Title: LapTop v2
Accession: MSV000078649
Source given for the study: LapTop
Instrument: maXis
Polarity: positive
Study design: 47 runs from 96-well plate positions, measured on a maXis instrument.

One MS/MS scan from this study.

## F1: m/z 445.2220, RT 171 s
++++ >50%	265.1429 [C15H21O4+ (C10H12O3 lost)]
+++ 20-50%	119.0844 / 158.0720 [C11H10O+•] / 159.0796 [C11H11O+] / 175.0755 [C11H11O2+] / 193.0870 / 199.1104
++ 5-20%	105.0704 [C8H9+] / 109.0639 [C7H9O+] / 117.0689 / 121.0639 [C8H9O+] / 129.0691 [C10H9+] / 131.0858 [C10H11+] / 133.0643 [C9H9O+] / 143.0843 / 145.0992 / 146.0734 [C10H10O+•] / 147.0824 / 149.0929 / 159.1167 [C12H15+] / 160.0856 / 165.0894 / 171.1152 / 172.0868 / 173.0962 [C12H13O+] / 173.1326 [C13H17+] / 183.1187 / 187.1094 / 189.0909 [C12H13O2+] / 200.1171 / 201.1263 / 205.1227 [C13H17O2+] / 211.1112 [C15H15O+] / 247.1333 [C15H19O3+ (C10H14O4 lost)] / 266.1449 / 283.1674
Result: Composition C25H33O7+; not identified further.
